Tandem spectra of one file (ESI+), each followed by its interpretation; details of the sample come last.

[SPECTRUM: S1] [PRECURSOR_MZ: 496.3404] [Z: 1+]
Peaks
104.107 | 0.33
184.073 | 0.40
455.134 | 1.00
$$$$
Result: LPC 16:0, C24H50NO7P, [M+H]+; lysophosphatidylcholine by its class-specific fragments. Branching and the place of the chain on the backbone are not determined. tR 428 s.
Peaks:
m/z 184.073 C5H15NO4P+
m/z 104.107 C5H14NO+

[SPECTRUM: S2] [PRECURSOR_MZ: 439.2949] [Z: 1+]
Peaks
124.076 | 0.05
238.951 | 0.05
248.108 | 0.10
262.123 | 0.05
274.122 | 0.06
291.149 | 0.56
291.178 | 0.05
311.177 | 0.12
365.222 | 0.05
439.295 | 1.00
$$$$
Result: No confident match or formula. tR 428 s.

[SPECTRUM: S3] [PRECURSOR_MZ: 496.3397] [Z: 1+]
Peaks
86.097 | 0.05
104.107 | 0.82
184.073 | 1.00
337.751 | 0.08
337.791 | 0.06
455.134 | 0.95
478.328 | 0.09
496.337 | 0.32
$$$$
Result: Fragments are those of a lysophosphatidylcholine. Mass fits LPC 16:0, C24H50NO7P, as [M+H]+. tR 429 s.
Peaks:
m/z 496.337 precursor
m/z 478.328 C24H49NO6P+ loss of H2O
m/z 184.073 C5H15NO4P+
m/z 104.107 C5H14NO+
m/z 86.097 C5H12N+

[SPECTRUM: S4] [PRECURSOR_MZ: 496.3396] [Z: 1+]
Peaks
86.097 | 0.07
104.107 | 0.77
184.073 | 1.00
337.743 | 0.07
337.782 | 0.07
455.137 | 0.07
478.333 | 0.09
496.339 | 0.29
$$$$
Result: lysophosphatidylcholine; LPC 16:0; C24H50NO7P; [M+H]+. tR 430 s.
Peaks:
m/z 496.339 precursor
m/z 184.073 C5H15NO4P+
m/z 104.107 C5H14NO+
m/z 86.097 C5H12N+

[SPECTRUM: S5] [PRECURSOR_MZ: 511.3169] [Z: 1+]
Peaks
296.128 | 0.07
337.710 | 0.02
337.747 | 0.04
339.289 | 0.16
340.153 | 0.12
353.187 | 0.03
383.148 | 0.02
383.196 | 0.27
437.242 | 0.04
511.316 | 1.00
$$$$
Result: No confident match or formula. tR 431 s.

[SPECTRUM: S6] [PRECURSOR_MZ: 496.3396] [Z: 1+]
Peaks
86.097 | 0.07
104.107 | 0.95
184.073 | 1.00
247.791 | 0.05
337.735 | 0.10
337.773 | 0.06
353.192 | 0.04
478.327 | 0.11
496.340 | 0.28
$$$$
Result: Lipid: LPC 16:0 (C24H50NO7P, [M+H]+). tR 431 s.
Peaks:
m/z 496.340 precursor
m/z 184.073 C5H15NO4P+
m/z 104.107 C5H14NO+
m/z 86.097 C5H12N+

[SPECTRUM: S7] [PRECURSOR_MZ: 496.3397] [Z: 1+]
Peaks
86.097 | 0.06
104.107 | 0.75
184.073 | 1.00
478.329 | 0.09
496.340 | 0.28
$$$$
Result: Level 3: LPC 16:0 | C24H50NO7P | [M+H]+. tR 432 s.
Peaks:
m/z 496.340 precursor
m/z 478.329 C24H49NO6P+ loss of H2O
m/z 184.073 C5H15NO4P+
m/z 104.107 C5H14NO+
m/z 86.097 C5H12N+

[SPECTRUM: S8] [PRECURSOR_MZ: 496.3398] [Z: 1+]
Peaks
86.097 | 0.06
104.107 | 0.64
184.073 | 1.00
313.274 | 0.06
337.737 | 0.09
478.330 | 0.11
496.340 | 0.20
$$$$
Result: lysophosphatidylcholine; LPC 16:0; C24H50NO7P; [M+H]+. tR 433 s.
Peaks:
m/z 496.340 precursor
m/z 478.330 C24H49NO6P+ loss of H2O
m/z 313.274 C19H37O3+
m/z 184.073 C5H15NO4P+
m/z 104.107 C5H14NO+
m/z 86.097 C5H12N+

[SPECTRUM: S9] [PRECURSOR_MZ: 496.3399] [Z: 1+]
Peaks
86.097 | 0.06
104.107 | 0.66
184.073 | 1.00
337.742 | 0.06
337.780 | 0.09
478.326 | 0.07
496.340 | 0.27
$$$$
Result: [M+H]+ of LPC 16:0, C24H50NO7P (rule-based lipid annotation). The spectrum gives chain length, not branching or attachment site. tR 433 s.
Peaks:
m/z 496.340 precursor
m/z 184.073 C5H15NO4P+
m/z 104.107 C5H14NO+
m/z 86.097 C5H12N+

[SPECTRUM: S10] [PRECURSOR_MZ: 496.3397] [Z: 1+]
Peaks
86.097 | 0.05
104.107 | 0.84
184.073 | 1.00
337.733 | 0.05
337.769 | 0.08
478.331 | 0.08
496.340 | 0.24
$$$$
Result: [M+H]+ of LPC 16:0, C24H50NO7P (rule-based lipid annotation). tR 435 s.
Peaks:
m/z 496.340 precursor
m/z 184.073 C5H15NO4P+
m/z 104.107 C5H14NO+
m/z 86.097 C5H12N+

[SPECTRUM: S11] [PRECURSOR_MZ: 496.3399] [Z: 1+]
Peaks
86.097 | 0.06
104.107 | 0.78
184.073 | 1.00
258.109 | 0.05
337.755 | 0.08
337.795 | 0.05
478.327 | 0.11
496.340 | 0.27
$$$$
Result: lysophosphatidylcholine; LPC 16:0; C24H50NO7P; [M+H]+. tR 436 s.
Peaks:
m/z 496.340 precursor
m/z 258.109 C8H21NO6P+
m/z 184.073 C5H15NO4P+
m/z 104.107 C5H14NO+
m/z 86.097 C5H12N+

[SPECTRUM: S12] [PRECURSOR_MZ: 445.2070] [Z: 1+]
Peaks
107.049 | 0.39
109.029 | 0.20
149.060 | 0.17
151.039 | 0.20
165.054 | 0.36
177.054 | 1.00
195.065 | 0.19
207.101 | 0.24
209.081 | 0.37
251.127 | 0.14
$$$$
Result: Ion formula C21H33O10+; adduct and structure open. (p = 1.00). tR 437 s.
Peaks:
m/z 251.127 C14H19O4+
m/z 209.081 C11H13O4+
m/z 207.101 C12H15O3+
m/z 195.065 C10H11O4+
m/z 177.054 C10H9O3+
m/z 165.054 C9H9O3+
m/z 151.039 C8H7O3+
m/z 149.060 C9H9O2+
m/z 109.029 C6H5O2+
m/z 107.049 C7H7O+

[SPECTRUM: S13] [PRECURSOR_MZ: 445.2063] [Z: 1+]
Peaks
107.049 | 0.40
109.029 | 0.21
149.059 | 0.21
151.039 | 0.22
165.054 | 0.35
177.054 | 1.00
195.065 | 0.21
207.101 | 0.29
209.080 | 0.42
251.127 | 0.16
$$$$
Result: Ion formula C21H33O10+; adduct and structure open. (p = 1.00). tR 438 s.
Peaks:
m/z 251.127 C14H19O4+
m/z 209.080 C11H13O4+
m/z 207.101 C12H15O3+
m/z 195.065 C10H11O4+
m/z 177.054 C10H9O3+
m/z 165.054 C9H9O3+
m/z 151.039 C8H7O3+
m/z 149.059 C9H9O2+
m/z 109.029 C6H5O2+
m/z 107.049 C7H7O+

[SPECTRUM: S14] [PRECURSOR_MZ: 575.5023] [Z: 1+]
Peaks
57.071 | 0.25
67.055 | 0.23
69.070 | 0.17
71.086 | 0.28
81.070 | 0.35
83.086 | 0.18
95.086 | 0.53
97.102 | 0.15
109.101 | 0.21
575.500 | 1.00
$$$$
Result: Ion C37H67O4+, likely [M+H-H2O]+ of C37H68O5; structure open. (p = 0.91). tR 441 s.
Peaks:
m/z 575.500 precursor
m/z 109.101 C8H13+
m/z 97.102 C7H13+
m/z 95.086 C7H11+
m/z 83.086 C6H11+
m/z 81.070 C6H9+
m/z 71.086 C5H11+
m/z 69.070 C5H9+
m/z 67.055 C5H7+
m/z 57.071 C4H9+

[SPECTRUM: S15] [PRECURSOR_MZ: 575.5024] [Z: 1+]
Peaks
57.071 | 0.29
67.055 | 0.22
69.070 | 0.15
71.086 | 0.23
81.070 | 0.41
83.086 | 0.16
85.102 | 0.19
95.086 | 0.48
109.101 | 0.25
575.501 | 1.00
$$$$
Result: Ion C37H67O4+, likely [M+H-H2O]+ of C37H68O5; structure open. (p = 0.93). tR 442 s.
Peaks:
m/z 575.501 precursor
m/z 109.101 C8H13+
m/z 95.086 C7H11+
m/z 85.102 C6H13+
m/z 83.086 C6H11+
m/z 81.070 C6H9+
m/z 71.086 C5H11+
m/z 69.070 C5H9+
m/z 67.055 C5H7+
m/z 57.071 C4H9+

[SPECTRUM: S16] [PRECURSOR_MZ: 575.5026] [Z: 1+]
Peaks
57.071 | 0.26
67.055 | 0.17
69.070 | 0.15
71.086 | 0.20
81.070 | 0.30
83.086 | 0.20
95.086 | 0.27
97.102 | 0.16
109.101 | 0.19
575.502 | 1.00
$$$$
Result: Ion C37H67O4+, likely [M+H-H2O]+ of C37H68O5; structure open. Likely class: Glycerolipids. (p = 0.93). tR 444 s.
Peaks:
m/z 575.502 precursor
m/z 109.101 C8H13+
m/z 97.102 C7H13+
m/z 95.086 C7H11+
m/z 83.086 C6H11+
m/z 81.070 C6H9+
m/z 71.086 C5H11+
m/z 69.070 C5H9+
m/z 67.055 C5H7+
m/z 57.071 C4H9+

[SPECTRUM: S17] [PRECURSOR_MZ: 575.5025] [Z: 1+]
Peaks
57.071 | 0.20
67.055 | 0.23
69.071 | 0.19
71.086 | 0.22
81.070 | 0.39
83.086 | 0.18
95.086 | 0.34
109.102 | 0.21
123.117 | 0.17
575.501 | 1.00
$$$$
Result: Ion C37H67O4+, likely [M+H-H2O]+ of C37H68O5; structure open. (p = 0.93). tR 445 s.
Peaks:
m/z 575.501 precursor
m/z 123.117 C9H15+
m/z 109.102 C8H13+
m/z 95.086 C7H11+
m/z 83.086 C6H11+
m/z 81.070 C6H9+
m/z 71.086 C5H11+
m/z 69.071 C5H9+
m/z 67.055 C5H7+
m/z 57.071 C4H9+

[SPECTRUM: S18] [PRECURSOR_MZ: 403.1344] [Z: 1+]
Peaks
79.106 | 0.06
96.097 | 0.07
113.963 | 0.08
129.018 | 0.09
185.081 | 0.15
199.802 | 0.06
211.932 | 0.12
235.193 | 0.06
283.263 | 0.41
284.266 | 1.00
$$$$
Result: No annotation. tR 445 s.

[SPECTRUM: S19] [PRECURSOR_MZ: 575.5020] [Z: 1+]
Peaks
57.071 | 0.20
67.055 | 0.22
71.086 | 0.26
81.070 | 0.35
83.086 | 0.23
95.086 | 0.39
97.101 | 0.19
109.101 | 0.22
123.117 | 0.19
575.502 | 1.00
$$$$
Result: Ion C37H67O4+, likely [M+H-H2O]+ of C37H68O5; structure open. (p = 0.93). tR 446 s.
Peaks:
m/z 575.502 precursor
m/z 123.117 C9H15+
m/z 109.101 C8H13+
m/z 97.101 C7H13+
m/z 95.086 C7H11+
m/z 83.086 C6H11+
m/z 81.070 C6H9+
m/z 71.086 C5H11+
m/z 67.055 C5H7+
m/z 57.071 C4H9+

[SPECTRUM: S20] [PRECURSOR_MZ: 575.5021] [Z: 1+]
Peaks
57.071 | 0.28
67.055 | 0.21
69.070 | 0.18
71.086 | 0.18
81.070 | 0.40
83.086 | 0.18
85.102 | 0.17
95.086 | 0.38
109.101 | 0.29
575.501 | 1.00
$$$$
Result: Ion C37H67O4+, likely [M+H-H2O]+ of C37H68O5; structure open. Likely class: Glycerolipids. (p = 0.94). tR 449 s.
Peaks:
m/z 575.501 precursor
m/z 109.101 C8H13+
m/z 95.086 C7H11+
m/z 85.102 C6H13+
m/z 83.086 C6H11+
m/z 81.070 C6H9+
m/z 71.086 C5H11+
m/z 69.070 C5H9+
m/z 67.055 C5H7+
m/z 57.071 C4H9+

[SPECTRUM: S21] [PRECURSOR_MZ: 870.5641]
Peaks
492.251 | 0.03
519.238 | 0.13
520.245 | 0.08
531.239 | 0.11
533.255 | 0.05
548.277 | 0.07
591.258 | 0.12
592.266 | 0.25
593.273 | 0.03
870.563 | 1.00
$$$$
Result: No confident match or formula. tR 452 s.

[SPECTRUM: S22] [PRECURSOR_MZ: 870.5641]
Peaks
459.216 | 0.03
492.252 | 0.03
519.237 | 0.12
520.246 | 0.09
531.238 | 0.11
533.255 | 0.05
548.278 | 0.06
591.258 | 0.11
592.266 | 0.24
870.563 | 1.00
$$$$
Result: Unassigned. tR 454 s.

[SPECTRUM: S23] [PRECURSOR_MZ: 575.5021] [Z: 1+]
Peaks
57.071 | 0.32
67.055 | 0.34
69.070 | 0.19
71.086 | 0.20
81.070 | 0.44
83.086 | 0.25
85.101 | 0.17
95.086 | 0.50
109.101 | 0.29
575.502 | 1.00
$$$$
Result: Ion C37H67O4+, likely [M+H-H2O]+ of C37H68O5; structure open. Likely class: Glycerolipids. (p = 0.94). tR 454 s.
Peaks:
m/z 575.502 precursor
m/z 109.101 C8H13+
m/z 95.086 C7H11+
m/z 85.101 C6H13+
m/z 83.086 C6H11+
m/z 81.070 C6H9+
m/z 71.086 C5H11+
m/z 69.070 C5H9+
m/z 67.055 C5H7+
m/z 57.071 C4H9+

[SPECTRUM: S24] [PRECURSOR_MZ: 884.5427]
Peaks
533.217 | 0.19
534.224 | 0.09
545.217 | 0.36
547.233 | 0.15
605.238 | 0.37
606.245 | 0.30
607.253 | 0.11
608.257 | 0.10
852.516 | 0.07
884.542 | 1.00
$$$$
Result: Unassigned. tR 467 s.

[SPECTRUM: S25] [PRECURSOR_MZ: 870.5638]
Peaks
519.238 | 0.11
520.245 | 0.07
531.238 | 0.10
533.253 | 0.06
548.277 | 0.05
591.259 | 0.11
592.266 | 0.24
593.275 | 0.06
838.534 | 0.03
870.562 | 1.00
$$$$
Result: Not annotated. tR 469 s.

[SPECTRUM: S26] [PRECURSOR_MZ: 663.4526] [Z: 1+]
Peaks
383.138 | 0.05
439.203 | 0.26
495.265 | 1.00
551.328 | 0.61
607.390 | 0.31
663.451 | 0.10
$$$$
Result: [M+H]+, C42H63O4P, CC(C)(C)c1ccc(OP(=O)(Oc2ccc(C(C)(C)C)cc2C(C)(C)C)Oc2ccc(C(C)(C)C)cc2C(C)(C)C)c(C(C)(C)C)c1, Tris(2,4-di-tert-butylphenyl)phosphate [level 2]. tR 469 s.
Peaks:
m/z 663.451 precursor
m/z 607.390 C38H56O4P+ loss of C4H8
m/z 551.328 C34H48O4P+
m/z 495.265 C30H40O4P+
m/z 439.203 C26H32O4P+

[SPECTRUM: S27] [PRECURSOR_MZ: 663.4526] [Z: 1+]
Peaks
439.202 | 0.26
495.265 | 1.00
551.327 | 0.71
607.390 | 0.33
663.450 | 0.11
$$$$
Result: [M+H]+, C42H63O4P, CC(C)(C)c1ccc(OP(=O)(Oc2ccc(C(C)(C)C)cc2C(C)(C)C)Oc2ccc(C(C)(C)C)cc2C(C)(C)C)c(C(C)(C)C)c1, Tris(2,4-di-tert-butylphenyl)phosphate [level 2]. tR 470 s.
Peaks:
m/z 663.450 precursor
m/z 607.390 C38H56O4P+ loss of C4H8
m/z 551.327 C34H48O4P+
m/z 495.265 C30H40O4P+
m/z 439.202 C26H32O4P+

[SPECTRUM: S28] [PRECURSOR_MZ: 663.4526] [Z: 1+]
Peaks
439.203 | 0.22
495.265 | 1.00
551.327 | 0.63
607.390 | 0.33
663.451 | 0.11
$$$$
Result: [M+H]+, C42H63O4P, CC(C)(C)c1ccc(OP(=O)(Oc2ccc(C(C)(C)C)cc2C(C)(C)C)Oc2ccc(C(C)(C)C)cc2C(C)(C)C)c(C(C)(C)C)c1, Tris(2,4-di-tert-butylphenyl)phosphate [level 2]. tR 472 s.
Peaks:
m/z 663.451 precursor
m/z 607.390 C38H56O4P+ loss of C4H8
m/z 551.327 C34H48O4P+
m/z 495.265 C30H40O4P+
m/z 439.203 C26H32O4P+

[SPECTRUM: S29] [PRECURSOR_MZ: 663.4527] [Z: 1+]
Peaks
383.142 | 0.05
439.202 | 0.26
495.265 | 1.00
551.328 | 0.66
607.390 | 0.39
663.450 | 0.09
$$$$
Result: [M+H]+ of Tris(2,4-di-tert-butylphenyl)phosphate (C42H63O4P); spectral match. CC(C)(C)c1ccc(OP(=O)(Oc2ccc(C(C)(C)C)cc2C(C)(C)C)Oc2ccc(C(C)(C)C)cc2C(C)(C)C)c(C(C)(C)C)c1. tR 473 s.
Peaks:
m/z 663.450 precursor
m/z 607.390 C38H56O4P+ loss of C4H8
m/z 551.328 C34H48O4P+
m/z 495.265 C30H40O4P+
m/z 439.202 C26H32O4P+

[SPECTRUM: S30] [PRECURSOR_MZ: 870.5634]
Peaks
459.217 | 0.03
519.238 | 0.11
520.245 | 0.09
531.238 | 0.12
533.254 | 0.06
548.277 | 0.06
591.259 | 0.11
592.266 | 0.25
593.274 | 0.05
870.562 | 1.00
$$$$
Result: Not annotated. tR 474 s.

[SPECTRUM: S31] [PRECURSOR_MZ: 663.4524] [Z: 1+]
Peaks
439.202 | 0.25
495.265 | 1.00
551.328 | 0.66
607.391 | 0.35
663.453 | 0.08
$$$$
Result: [M+H]+, C42H63O4P, CC(C)(C)c1ccc(OP(=O)(Oc2ccc(C(C)(C)C)cc2C(C)(C)C)Oc2ccc(C(C)(C)C)cc2C(C)(C)C)c(C(C)(C)C)c1, Tris(2,4-di-tert-butylphenyl)phosphate [level 2]. tR 474 s.
Peaks:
m/z 663.453 precursor
m/z 607.391 C38H56O4P+ loss of C4H8
m/z 551.328 C34H48O4P+
m/z 495.265 C30H40O4P+
m/z 439.202 C26H32O4P+

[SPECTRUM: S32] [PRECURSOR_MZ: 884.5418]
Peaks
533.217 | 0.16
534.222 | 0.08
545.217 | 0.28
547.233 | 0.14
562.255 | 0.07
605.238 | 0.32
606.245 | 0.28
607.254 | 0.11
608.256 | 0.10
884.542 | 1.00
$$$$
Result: No annotation. tR 475 s.

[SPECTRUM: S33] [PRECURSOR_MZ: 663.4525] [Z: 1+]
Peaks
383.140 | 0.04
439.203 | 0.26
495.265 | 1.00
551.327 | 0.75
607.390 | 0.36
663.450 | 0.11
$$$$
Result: Putatively Tris(2,4-di-tert-butylphenyl)phosphate (C42H63O4P, [M+H]+): CC(C)(C)c1ccc(OP(=O)(Oc2ccc(C(C)(C)C)cc2C(C)(C)C)Oc2ccc(C(C)(C)C)cc2C(C)(C)C)c(C(C)(C)C)c1. tR 475 s.
Peaks:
m/z 663.450 precursor
m/z 607.390 C38H56O4P+ loss of C4H8
m/z 551.327 C34H48O4P+
m/z 495.265 C30H40O4P+
m/z 439.203 C26H32O4P+
m/z 383.140 C22H24O4P+

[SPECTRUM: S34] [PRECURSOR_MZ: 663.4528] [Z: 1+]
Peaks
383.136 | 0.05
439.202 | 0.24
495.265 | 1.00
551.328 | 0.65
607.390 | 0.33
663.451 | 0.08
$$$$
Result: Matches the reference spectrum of Tris(2,4-di-tert-butylphenyl)phosphate. Formula C42H63O4P, ion [M+H]+, structure CC(C)(C)c1ccc(OP(=O)(Oc2ccc(C(C)(C)C)cc2C(C)(C)C)Oc2ccc(C(C)(C)C)cc2C(C)(C)C)c(C(C)(C)C)c1. tR 477 s.
Peaks:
m/z 663.451 precursor
m/z 607.390 C38H56O4P+ loss of C4H8
m/z 551.328 C34H48O4P+
m/z 495.265 C30H40O4P+
m/z 439.202 C26H32O4P+

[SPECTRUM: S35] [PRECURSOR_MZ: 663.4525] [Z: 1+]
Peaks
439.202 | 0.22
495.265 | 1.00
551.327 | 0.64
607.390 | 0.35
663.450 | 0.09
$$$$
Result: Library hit: Tris(2,4-di-tert-butylphenyl)phosphate; C42H63O4P; [M+H]+; CC(C)(C)c1ccc(OP(=O)(Oc2ccc(C(C)(C)C)cc2C(C)(C)C)Oc2ccc(C(C)(C)C)cc2C(C)(C)C)c(C(C)(C)C)c1. tR 478 s.
Peaks:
m/z 663.450 precursor
m/z 607.390 C38H56O4P+ loss of C4H8
m/z 551.327 C34H48O4P+
m/z 495.265 C30H40O4P+
m/z 439.202 C26H32O4P+

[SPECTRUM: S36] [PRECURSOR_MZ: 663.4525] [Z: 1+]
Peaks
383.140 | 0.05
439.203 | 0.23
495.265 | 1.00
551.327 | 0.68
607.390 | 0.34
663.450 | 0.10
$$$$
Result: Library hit: Tris(2,4-di-tert-butylphenyl)phosphate; C42H63O4P; [M+H]+; CC(C)(C)c1ccc(OP(=O)(Oc2ccc(C(C)(C)C)cc2C(C)(C)C)Oc2ccc(C(C)(C)C)cc2C(C)(C)C)c(C(C)(C)C)c1. tR 479 s.
Peaks:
m/z 663.450 precursor
m/z 607.390 C38H56O4P+ loss of C4H8
m/z 551.327 C34H48O4P+
m/z 495.265 C30H40O4P+
m/z 439.203 C26H32O4P+
m/z 383.140 C22H24O4P+

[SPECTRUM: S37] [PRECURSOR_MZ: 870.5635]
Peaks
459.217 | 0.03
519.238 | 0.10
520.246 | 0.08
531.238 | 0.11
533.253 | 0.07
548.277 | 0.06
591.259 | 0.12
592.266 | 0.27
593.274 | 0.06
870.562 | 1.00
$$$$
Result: No annotation. tR 480 s.

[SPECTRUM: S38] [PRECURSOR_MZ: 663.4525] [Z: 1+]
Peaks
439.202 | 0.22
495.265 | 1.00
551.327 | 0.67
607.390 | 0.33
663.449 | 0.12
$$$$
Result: Neutral formula C42H63O4P ([M+H]+); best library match Tris(2,4-di-tert-butylphenyl)phosphate, SMILES CC(C)(C)c1ccc(OP(=O)(Oc2ccc(C(C)(C)C)cc2C(C)(C)C)Oc2ccc(C(C)(C)C)cc2C(C)(C)C)c(C(C)(C)C)c1. tR 480 s.
Peaks:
m/z 663.449 precursor
m/z 607.390 C38H56O4P+ loss of C4H8
m/z 551.327 C34H48O4P+
m/z 495.265 C30H40O4P+
m/z 439.202 C26H32O4P+

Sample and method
Species: Hedera canariensis
Instrument: Orbitrap Fusion
Run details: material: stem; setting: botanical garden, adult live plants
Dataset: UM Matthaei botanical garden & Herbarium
